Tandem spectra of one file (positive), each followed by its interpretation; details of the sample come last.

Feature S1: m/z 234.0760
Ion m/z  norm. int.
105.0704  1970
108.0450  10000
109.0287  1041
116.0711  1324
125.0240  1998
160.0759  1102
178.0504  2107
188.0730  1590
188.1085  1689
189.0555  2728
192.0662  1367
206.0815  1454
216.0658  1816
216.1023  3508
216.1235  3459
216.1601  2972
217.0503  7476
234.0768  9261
Composition C12H12NO4+; not identified further. It comes off at 9.6 min.
Assigned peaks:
105.0704 C8H9+ loss of C4H3NO4
108.0450 C6H6NO+ loss of C6H6O3
109.0287 C6H5O2+ loss of C6H7NO2
125.0240 C6H5O3+ loss of C6H7NO
160.0759 C10H10NO+ loss of C2H2O3
178.0504 C9H8NO3+ loss of C3H4O
189.0555 C11H9O3+ loss of CH3NO
192.0662 C10H10NO3+ loss of C2H2O
206.0815 C11H12NO3+ loss of CO
216.0658 C12H10NO3+ loss of H2O
217.0503 C12H9O4+ loss of NH3
234.0768 C12H12NO4+ (precursor)

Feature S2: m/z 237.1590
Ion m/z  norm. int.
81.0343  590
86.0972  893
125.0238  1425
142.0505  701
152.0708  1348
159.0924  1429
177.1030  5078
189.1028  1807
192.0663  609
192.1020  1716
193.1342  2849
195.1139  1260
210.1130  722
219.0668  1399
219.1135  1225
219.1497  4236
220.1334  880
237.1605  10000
Composition C13H21N2O2+; not identified further. It comes off at 9.2 min.
Assigned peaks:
81.0343 C5H5O+ loss of C8H16N2O
86.0972 C5H12N+ loss of C8H9NO2
152.0708 C8H10NO2+ loss of C5H11N
159.0924 C10H11N2+ loss of C3H10O2
177.1030 C10H13N2O+ loss of C3H8O
189.1028 C11H13N2O+ loss of C2H8O
192.1020 C11H14NO2+ loss of C2H7N
193.1342 C11H17N2O+ loss of C2H4O
195.1139 C10H15N2O2+ loss of C3H6
219.1497 C13H19N2O+ loss of H2O
220.1334 C13H18NO2+ loss of NH3
237.1605 C13H21N2O2+ (precursor)

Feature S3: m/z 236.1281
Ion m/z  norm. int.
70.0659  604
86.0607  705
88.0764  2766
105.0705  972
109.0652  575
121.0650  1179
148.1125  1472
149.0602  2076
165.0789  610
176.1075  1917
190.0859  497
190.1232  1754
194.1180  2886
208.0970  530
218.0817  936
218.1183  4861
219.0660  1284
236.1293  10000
Composition C13H18NO3+; not identified further. It comes off at 10.0 min.
Assigned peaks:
70.0659 C4H8N+ loss of C9H10O3
86.0607 C4H8NO+ loss of C9H10O2
88.0764 C4H10NO+ loss of C9H8O2
105.0705 C8H9+ loss of C5H9NO3
109.0652 C7H9O+ loss of C6H9NO2
121.0650 C8H9O+ loss of C5H9NO2
148.1125 C10H14N+ loss of C3H4O3
149.0602 C9H9O2+ loss of C4H9NO
165.0789 C9H11NO2+•
176.1075 C11H14NO+ loss of C2H4O2
190.1232 C12H16NO+ loss of CH2O2
194.1180 C11H16NO2+ loss of C2H2O
208.0970 C11H14NO3+ loss of C2H4
218.1183 C13H16NO2+ loss of H2O
236.1293 C13H18NO3+ (precursor)

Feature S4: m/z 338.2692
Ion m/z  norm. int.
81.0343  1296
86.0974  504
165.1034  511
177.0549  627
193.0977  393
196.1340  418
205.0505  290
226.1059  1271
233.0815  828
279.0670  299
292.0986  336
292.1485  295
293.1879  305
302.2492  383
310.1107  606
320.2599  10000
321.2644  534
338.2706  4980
Likely formula C20H35NO3 ([M+H]+, ion C20H36NO3+). It comes off at 9.7 min.
Assigned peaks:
81.0343 C5H5O+
86.0974 C5H12N+
196.1340 C11H18NO2+ loss of C9H18O
320.2599 C20H34NO2+ loss of H2O
338.2706 C20H36NO3+ (precursor)

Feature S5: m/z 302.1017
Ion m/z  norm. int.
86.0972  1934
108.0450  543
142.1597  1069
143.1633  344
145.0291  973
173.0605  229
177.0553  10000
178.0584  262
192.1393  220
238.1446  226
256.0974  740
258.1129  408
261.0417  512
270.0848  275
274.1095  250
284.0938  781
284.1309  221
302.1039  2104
Best ion formula, uncertain: C16H16NO5+. It comes off at 9.4 min.
Assigned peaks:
108.0450 C6H6NO+ loss of C10H10O4
145.0291 C9H5O2+ loss of C7H11NO3
177.0553 C10H9O3+ loss of C6H7NO2
256.0974 C15H14NO3+ loss of CH2O2
258.1129 C15H16NO3+ loss of CO2
284.0938 C16H14NO4+ loss of H2O
302.1039 C16H16NO5+ (precursor)

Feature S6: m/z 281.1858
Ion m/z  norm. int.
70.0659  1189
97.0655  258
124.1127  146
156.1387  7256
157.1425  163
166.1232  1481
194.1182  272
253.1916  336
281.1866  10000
Likely formula C15H24N2O3 ([M+H]+, ion C15H25N2O3+). Likely class: Carboxylic acids and derivatives. It comes off at 10.2 min.
Assigned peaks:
70.0659 C4H8N+
156.1387 C9H18NO+ loss of C6H7NO2
166.1232 C10H16NO+ loss of C5H9NO2
253.1916 C14H25N2O2+ loss of CO
281.1866 C15H25N2O3+ (precursor)

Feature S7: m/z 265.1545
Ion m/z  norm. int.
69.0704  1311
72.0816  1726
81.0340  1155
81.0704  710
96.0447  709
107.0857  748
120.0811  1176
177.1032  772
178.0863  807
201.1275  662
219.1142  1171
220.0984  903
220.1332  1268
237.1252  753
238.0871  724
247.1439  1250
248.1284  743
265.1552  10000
Composition C14H21N2O3+; not identified further. It comes off at 10.2 min.
Assigned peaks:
69.0704 C5H9+ loss of C9H12N2O3
72.0816 C4H10N+ loss of C10H11NO3
81.0340 C5H5O+ loss of C9H16N2O2
81.0704 C6H9+ loss of C8H12N2O3
96.0447 C5H6NO+ loss of C9H15NO2
107.0857 C8H11+ loss of C6H10N2O3
120.0811 C8H10N+ loss of C6H11NO3
177.1032 C10H13N2O+ loss of C4H8O2
178.0863 C10H12NO2+ loss of C4H9NO
219.1142 C12H15N2O2+ loss of C2H6O
220.0984 C12H14NO3+ loss of C2H7N
237.1252 C12H17N2O3+ loss of C2H4
248.1284 C14H18NO3+ loss of NH3
265.1552 C14H21N2O3+ (precursor)

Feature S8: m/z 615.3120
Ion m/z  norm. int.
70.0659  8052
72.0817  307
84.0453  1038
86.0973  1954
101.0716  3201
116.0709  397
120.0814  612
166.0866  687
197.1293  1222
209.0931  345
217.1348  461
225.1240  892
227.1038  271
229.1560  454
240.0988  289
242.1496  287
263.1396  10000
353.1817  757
Likely formula C30H42N6O8 ([M+H]+, ion C30H43N6O8+). It comes off at 9.3 min.
Assigned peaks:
70.0659 C4H8N+
84.0453 C4H6NO+
86.0973 C5H12N+
101.0716 C4H9N2O+
120.0814 C8H10N+
166.0866 C9H12NO2+
197.1293 C10H17N2O2+
217.1348 C13H17N2O+
225.1240 C11H17N2O3+
229.1560 C11H21N2O3+
263.1396 C14H19N2O3+

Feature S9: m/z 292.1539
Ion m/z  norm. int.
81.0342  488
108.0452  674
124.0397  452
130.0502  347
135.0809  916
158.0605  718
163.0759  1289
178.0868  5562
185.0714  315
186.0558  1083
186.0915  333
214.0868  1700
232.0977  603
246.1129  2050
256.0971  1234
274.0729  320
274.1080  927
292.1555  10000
Composition C16H22NO4+; not identified further. It comes off at 9.6 min.
Assigned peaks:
81.0342 C5H5O+
108.0452 C6H6NO+ loss of C10H16O3
124.0397 C6H6NO2+ loss of C10H16O2
130.0502 C5H8NO3+ loss of C11H14O
135.0809 C9H11O+ loss of C7H11NO3
158.0605 C10H8NO+ loss of C6H14O3
163.0759 C10H11O2+ loss of C6H11NO2
178.0868 C10H12NO2+ loss of C6H10O2
186.0915 C12H12NO+ loss of C4H10O3
214.0868 C13H12NO2+ loss of C3H10O2
232.0977 C13H14NO3+ loss of C3H8O
246.1129 C14H16NO3+ loss of C2H6O
292.1555 C16H22NO4+ (precursor)

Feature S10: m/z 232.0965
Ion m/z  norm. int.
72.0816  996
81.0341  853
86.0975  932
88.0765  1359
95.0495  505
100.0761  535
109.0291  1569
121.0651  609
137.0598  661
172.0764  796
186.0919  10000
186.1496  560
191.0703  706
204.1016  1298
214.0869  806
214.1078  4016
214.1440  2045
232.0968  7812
Composition C13H14NO3+; not identified further. It comes off at 9.6 min.
Assigned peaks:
81.0341 C5H5O+ loss of C8H9NO2
95.0495 C6H7O+ loss of C7H7NO2
100.0761 C5H10NO+ loss of C8H4O2
109.0291 C6H5O2+ loss of C7H9NO
121.0651 C8H9O+ loss of C5H5NO2
137.0598 C8H9O2+ loss of C5H5NO
172.0764 C11H10NO+ loss of C2H4O2
186.0919 C12H12NO+ loss of CH2O2
191.0703 C11H11O3+ loss of C2H3N
214.0869 C13H12NO2+ loss of H2O
232.0968 C13H14NO3+ (precursor)

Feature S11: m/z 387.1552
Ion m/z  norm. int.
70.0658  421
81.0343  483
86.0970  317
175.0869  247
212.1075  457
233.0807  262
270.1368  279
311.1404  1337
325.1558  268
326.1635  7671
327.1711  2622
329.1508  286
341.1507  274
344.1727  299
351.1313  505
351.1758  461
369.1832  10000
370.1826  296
Not annotated. It comes off at 9.5 min.

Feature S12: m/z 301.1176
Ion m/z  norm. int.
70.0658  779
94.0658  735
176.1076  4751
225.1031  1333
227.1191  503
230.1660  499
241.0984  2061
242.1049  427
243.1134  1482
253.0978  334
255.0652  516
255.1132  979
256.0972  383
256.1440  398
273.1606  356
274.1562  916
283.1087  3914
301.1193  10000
Best ion formula, uncertain: C16H17N2O4+. It comes off at 9.6 min.
Assigned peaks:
70.0658 C4H8N+
94.0658 C6H8N+
176.1076 C11H14NO+ loss of C5H3NO3
225.1031 C14H13N2O+ loss of C2H4O3
227.1191 C14H15N2O+ loss of C2H2O3
241.0984 C14H13N2O2+ loss of C2H4O2
243.1134 C14H15N2O2+ loss of C2H2O2
253.0978 C15H13N2O2+ loss of CH4O2
255.1132 C15H15N2O2+ loss of CH2O2
256.0972 C15H14NO3+ loss of CH3NO
283.1087 C16H15N2O3+ loss of H2O
301.1193 C16H17N2O4+ (precursor)

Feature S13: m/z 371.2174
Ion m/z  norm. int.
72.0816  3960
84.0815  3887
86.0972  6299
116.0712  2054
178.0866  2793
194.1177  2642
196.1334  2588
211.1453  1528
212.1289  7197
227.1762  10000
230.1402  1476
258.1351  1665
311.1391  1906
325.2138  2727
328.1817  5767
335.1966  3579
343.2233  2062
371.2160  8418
Unknown. It comes off at 9.6 min.

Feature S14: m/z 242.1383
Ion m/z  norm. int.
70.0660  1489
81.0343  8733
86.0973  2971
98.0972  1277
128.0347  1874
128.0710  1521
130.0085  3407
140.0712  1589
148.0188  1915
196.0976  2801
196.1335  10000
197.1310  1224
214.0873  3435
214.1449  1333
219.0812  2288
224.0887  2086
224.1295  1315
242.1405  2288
Composition C12H20NO4+; not identified further. It comes off at 9.2 min.
Assigned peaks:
70.0660 C4H8N+ loss of C8H12O4
81.0343 C5H5O+ loss of C7H15NO3
86.0973 C5H12N+ loss of C7H8O4
98.0972 C6H12N+ loss of C6H8O4
128.0347 C5H6NO3+ loss of C7H14O
128.0710 C6H10NO2+ loss of C6H10O2
140.0712 C7H10NO2+ loss of C5H10O2
196.0976 C10H14NO3+ loss of C2H6O
196.1335 C11H18NO2+ loss of CH2O2
214.1449 C11H20NO3+ loss of CO
224.1295 C12H18NO3+ loss of H2O
242.1405 C12H20NO4+ (precursor)

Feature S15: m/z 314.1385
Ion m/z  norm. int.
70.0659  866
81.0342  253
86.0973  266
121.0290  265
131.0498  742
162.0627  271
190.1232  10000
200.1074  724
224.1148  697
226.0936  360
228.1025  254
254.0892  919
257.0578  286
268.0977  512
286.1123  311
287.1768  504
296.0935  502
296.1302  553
Best ion formula, uncertain: C18H20NO4+. It comes off at 10.3 min.
Assigned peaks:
70.0659 C4H8N+
131.0498 C9H7O+ loss of C9H13NO3
190.1232 C12H16NO+ loss of C6H4O3
200.1074 C13H14NO+ loss of C5H6O3
268.0977 C16H14NO3+ loss of C2H6O
296.1302 C18H18NO3+ loss of H2O

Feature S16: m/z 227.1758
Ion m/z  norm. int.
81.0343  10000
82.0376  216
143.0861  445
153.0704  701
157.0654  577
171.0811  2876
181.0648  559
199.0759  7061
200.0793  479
Likely formula C12H22N2O2 ([M+H]+, ion C12H23N2O2+). It comes off at 9.4 min.
Assigned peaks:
81.0343 C5H5O+ loss of C7H18N2O
Possible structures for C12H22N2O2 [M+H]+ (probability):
Cyclo(L-leucyl-leucyl), CC(C)CC1NC(=O)C(CC(C)C)NC1=O: 0.09
Cyclo-(Leu-Ile), CCC(C)C1N=C(O)C(CC(C)C)N=C1O: 0.05
none of these: 0.86

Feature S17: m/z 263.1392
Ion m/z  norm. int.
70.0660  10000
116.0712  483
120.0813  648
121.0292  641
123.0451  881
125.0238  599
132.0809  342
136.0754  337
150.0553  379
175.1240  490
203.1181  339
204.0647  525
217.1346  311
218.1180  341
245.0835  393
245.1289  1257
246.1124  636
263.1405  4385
Composition C14H19N2O3+; not identified further. Likely class: Carboxylic acids and derivatives. It comes off at 9.0 min.
Assigned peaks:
70.0660 C4H8N+ loss of C10H11NO3
116.0712 C5H10NO2+ loss of C9H9NO
120.0813 C8H10N+ loss of C6H9NO3
121.0292 C7H5O2+ loss of C7H14N2O
123.0451 C7H7O2+ loss of C7H12N2O
125.0238 C6H5O3+ loss of C8H14N2
175.1240 C11H15N2+ loss of C3H4O3
245.1289 C14H17N2O2+ loss of H2O
263.1405 C14H19N2O3+ (precursor)

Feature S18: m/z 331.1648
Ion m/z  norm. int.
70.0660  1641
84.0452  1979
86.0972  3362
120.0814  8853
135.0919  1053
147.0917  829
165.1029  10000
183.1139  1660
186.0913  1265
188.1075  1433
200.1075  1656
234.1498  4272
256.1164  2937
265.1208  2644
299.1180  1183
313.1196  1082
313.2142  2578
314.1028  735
Likely formula C18H22N2O4 ([M+H]+, ion C18H23N2O4+). It comes off at 10.0 min.
Assigned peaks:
70.0660 C4H8N+
84.0452 C4H6NO+
86.0972 C5H12N+
120.0814 C8H10N+
135.0919 C8H11N2+ loss of C10H12O4
147.0917 C9H11N2+ loss of C9H12O4
165.1029 C9H13N2O+ loss of C9H10O3
183.1139 C9H15N2O2+ loss of C9H8O2
186.0913 C12H12NO+ loss of C6H11NO3
188.1075 C12H14NO+ loss of C6H9NO3
200.1075 C13H14NO+ loss of C5H9NO3
234.1498 C14H20NO2+ loss of C4H3NO2

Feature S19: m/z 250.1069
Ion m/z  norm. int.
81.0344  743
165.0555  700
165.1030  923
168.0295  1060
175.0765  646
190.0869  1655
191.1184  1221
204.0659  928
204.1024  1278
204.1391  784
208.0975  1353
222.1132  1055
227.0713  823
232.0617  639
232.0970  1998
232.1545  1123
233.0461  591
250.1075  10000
Composition C13H16NO4+; not identified further. It comes off at 9.9 min.
Assigned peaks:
81.0344 C5H5O+ loss of C8H11NO3
165.0555 C9H9O3+ loss of C4H7NO
168.0295 C7H6NO4+ loss of C6H10
175.0765 C11H11O2+ loss of C2H5NO2
190.0869 C11H12NO2+ loss of C2H4O2
204.0659 C11H10NO3+ loss of C2H6O
204.1024 C12H14NO2+ loss of CH2O2
208.0975 C11H14NO3+ loss of C2H2O
222.1132 C12H16NO3+ loss of CO
232.0970 C13H14NO3+ loss of H2O
250.1075 C13H16NO4+ (precursor)

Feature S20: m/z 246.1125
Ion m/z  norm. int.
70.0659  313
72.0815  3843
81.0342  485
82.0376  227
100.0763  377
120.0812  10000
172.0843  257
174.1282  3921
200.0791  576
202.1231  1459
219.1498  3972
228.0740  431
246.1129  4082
Composition C14H16NO3+; not identified further. It comes off at 9.4 min.
Assigned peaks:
72.0815 C4H10N+ loss of C10H6O3
81.0342 C5H5O+ loss of C9H11NO2
120.0812 C8H10N+ loss of C6H6O3
174.1282 C12H16N+ loss of C2O3
202.1231 C13H16NO+ loss of CO2
246.1129 C14H16NO3+ (precursor)

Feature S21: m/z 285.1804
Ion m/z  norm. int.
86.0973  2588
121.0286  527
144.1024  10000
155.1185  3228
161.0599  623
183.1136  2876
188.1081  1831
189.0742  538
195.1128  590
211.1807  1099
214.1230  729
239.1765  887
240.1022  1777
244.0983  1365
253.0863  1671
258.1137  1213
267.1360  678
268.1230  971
Composition C14H25N2O4+; not identified further. It comes off at 10.3 min.
Assigned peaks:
86.0973 C5H12N+ loss of C9H13NO4
121.0286 C7H5O2+ loss of C7H20N2O2
144.1024 C7H14NO2+ loss of C7H11NO2
155.1185 C8H15N2O+ loss of C6H10O3
183.1136 C9H15N2O2+ loss of C5H10O2
188.1081 C12H14NO+ loss of C2H11NO3
195.1128 C10H15N2O2+ loss of C4H10O2
211.1807 C12H23N2O+ loss of C2H2O3
214.1230 C14H16NO+ loss of H9NO3
239.1765 C13H23N2O2+ loss of CH2O2

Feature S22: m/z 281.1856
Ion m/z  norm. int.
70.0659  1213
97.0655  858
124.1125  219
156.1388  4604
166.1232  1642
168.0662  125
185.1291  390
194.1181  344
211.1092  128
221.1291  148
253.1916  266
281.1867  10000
Likely formula C15H24N2O3 ([M+H]+, ion C15H25N2O3+). Likely class: Carboxylic acids and derivatives. It comes off at 9.6 min.
Assigned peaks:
70.0659 C4H8N+
97.0655 C6H9O+ loss of C9H16N2O2
124.1125 C8H14N+ loss of C7H11NO3
156.1388 C9H18NO+ loss of C6H7NO2
166.1232 C10H16NO+ loss of C5H9NO2
185.1291 C9H17N2O2+ loss of C6H8O
194.1181 C11H16NO2+ loss of C4H9NO
253.1916 C14H25N2O2+ loss of CO
281.1867 C15H25N2O3+ (precursor)

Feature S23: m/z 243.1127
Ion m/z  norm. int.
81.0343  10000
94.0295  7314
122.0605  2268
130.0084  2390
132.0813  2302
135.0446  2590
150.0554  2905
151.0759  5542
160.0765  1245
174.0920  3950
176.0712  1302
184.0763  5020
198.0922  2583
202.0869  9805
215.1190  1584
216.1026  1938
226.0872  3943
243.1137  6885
Formula only (level 4): ion C14H15N2O2+; adduct uncertain. It comes off at 9.9 min.
Assigned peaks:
81.0343 C5H5O+ loss of C9H10N2O
94.0295 C5H4NO+ loss of C9H11NO
122.0605 C7H8NO+ loss of C7H7NO
132.0813 C9H10N+ loss of C5H5NO2
135.0446 C8H7O2+ loss of C6H8N2
150.0554 C8H8NO2+ loss of C6H7N
151.0759 C9H11O2+ loss of C5H4N2
160.0765 C10H10NO+ loss of C4H5NO
174.0920 C11H12NO+ loss of C3H3NO
176.0712 C10H10NO2+ loss of C4H5N
184.0763 C12H10NO+ loss of C2H5NO
198.0922 C13H12NO+ loss of CH3NO
202.0869 C12H12NO2+ loss of C2H3N
215.1190 C13H15N2O+ loss of CO
216.1026 C13H14NO2+ loss of HCN
226.0872 C14H12NO2+ loss of NH3
243.1137 C14H15N2O2+ (precursor)

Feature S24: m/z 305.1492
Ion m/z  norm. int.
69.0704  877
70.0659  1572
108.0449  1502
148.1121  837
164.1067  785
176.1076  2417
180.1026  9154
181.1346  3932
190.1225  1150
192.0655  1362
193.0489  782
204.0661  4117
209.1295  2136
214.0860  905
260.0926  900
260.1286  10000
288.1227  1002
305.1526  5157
The ion is best explained as C16H21N2O4+. It comes off at 9.8 min.
Assigned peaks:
69.0704 C5H9+
70.0659 C4H8N+
108.0449 C6H6NO+ loss of C10H15NO3
148.1121 C10H14N+ loss of C6H7NO4
176.1076 C11H14NO+ loss of C5H7NO3
180.1026 C10H14NO2+ loss of C6H7NO2
181.1346 C10H17N2O+ loss of C6H4O3
190.1225 C12H16NO+ loss of C4H5NO3
192.0655 C10H10NO3+ loss of C6H11NO
204.0661 C11H10NO3+ loss of C5H11NO
209.1295 C11H17N2O2+ loss of C5H4O2
260.0926 C14H14NO4+ loss of C2H7N
260.1286 C15H18NO3+ loss of CH3NO
305.1526 C16H21N2O4+ (precursor)

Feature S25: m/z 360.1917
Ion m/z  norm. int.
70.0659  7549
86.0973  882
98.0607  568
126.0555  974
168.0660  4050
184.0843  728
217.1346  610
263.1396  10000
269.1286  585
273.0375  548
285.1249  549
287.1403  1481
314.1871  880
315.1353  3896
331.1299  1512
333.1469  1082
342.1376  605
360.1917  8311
Composition C19H26N3O4+; not identified further. Likely class: Polypeptides. It comes off at 8.9 min.
Assigned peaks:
70.0659 C4H8N+
86.0973 C5H12N+
98.0607 C5H8NO+
126.0555 C6H8NO2+
168.0660 C8H10NO3+ loss of C11H16N2O
217.1346 C13H17N2O+ loss of C6H9NO3
263.1396 C14H19N2O3+ loss of C5H7NO
269.1286 C16H17N2O2+ loss of C3H9NO2
285.1249 C16H17N2O3+ loss of C3H9NO
287.1403 C16H19N2O3+ loss of C3H7NO
314.1871 C18H24N3O2+ loss of CH2O2
315.1353 C17H19N2O4+ loss of C2H7N
360.1917 C19H26N3O4+ (precursor)

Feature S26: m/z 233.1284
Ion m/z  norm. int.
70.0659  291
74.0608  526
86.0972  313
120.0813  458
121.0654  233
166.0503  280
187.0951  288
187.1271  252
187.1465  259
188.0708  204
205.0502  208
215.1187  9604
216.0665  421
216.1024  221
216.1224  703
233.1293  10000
Composition C13H17N2O2+; not identified further. It comes off at 9.0 min.
Assigned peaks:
74.0608 C3H8NO+ loss of C10H9NO
120.0813 C8H10N+ loss of C5H7NO2
215.1187 C13H15N2O+ loss of H2O
233.1293 C13H17N2O2+ (precursor)

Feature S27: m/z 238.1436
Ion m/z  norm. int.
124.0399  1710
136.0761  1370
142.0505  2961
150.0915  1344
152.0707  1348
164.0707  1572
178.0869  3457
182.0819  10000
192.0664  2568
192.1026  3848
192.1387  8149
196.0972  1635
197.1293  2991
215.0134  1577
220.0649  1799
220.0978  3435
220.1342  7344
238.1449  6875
Composition C13H20NO3+; not identified further. It comes off at 10.0 min.
Assigned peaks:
124.0399 C6H6NO2+ loss of C7H14O
136.0761 C8H10NO+ loss of C5H10O2
142.0505 C6H8NO3+ loss of C7H12
150.0915 C9H12NO+ loss of C4H8O2
152.0707 C8H10NO2+ loss of C5H10O
164.0707 C9H10NO2+ loss of C4H10O
178.0869 C10H12NO2+ loss of C3H8O
182.0819 C9H12NO3+ loss of C4H8
192.1026 C11H14NO2+ loss of C2H6O
192.1387 C12H18NO+ loss of CH2O2
196.0972 C10H14NO3+ loss of C3H6
220.1342 C13H18NO2+ loss of H2O
238.1449 C13H20NO3+ (precursor)

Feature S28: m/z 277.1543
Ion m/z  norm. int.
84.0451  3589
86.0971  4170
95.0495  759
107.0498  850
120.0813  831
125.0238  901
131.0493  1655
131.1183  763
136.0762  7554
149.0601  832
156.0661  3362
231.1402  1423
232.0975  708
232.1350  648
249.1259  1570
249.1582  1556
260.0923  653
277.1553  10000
Composition C15H21N2O3+; not identified further. Likely class: Carboxylic acids and derivatives. It comes off at 9.3 min.
Assigned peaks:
84.0451 C4H6NO+ loss of C11H15NO2
86.0971 C5H12N+ loss of C10H9NO3
95.0495 C6H7O+ loss of C9H14N2O2
107.0498 C7H7O+ loss of C8H14N2O2
120.0813 C8H10N+ loss of C7H11NO3
125.0238 C6H5O3+ loss of C9H16N2
131.0493 C9H7O+ loss of C6H14N2O2
131.1183 C6H15N2O+ loss of C9H6O2
136.0762 C8H10NO+ loss of C7H11NO2
149.0601 C9H9O2+ loss of C6H12N2O
156.0661 C7H10NO3+ loss of C8H11N
232.0975 C13H14NO3+ loss of C2H7N
232.1350 C14H18NO2+ loss of CH3NO
277.1553 C15H21N2O3+ (precursor)

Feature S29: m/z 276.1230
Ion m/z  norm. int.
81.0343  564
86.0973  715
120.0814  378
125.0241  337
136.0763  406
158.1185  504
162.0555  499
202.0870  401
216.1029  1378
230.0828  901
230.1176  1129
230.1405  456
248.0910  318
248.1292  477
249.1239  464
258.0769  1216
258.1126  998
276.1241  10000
Composition C15H18NO4+; not identified further. Likely class: Carboxylic acids and derivatives. It comes off at 9.3 min.
Assigned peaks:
81.0343 C5H5O+ loss of C10H13NO3
86.0973 C5H12N+ loss of C10H6O4
120.0814 C8H10N+ loss of C7H8O4
125.0241 C6H5O3+ loss of C9H13NO
136.0763 C8H10NO+ loss of C7H8O3
162.0555 C9H8NO2+ loss of C6H10O2
202.0870 C12H12NO2+ loss of C3H6O2
216.1029 C13H14NO2+ loss of C2H4O2
230.0828 C13H12NO3+ loss of C2H6O
230.1176 C14H16NO2+ loss of CH2O2
248.1292 C14H18NO3+ loss of CO
258.1126 C15H16NO3+ loss of H2O
276.1241 C15H18NO4+ (precursor)

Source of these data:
Source given for the study: cereal vinegar sediment (food)
Acquired on: Q Exactive HF-X
This injection: method: positive mode, HSS T3, Q Exactive HF-X; extract: 80% methanol; material: cereal vinegar sediment
Project: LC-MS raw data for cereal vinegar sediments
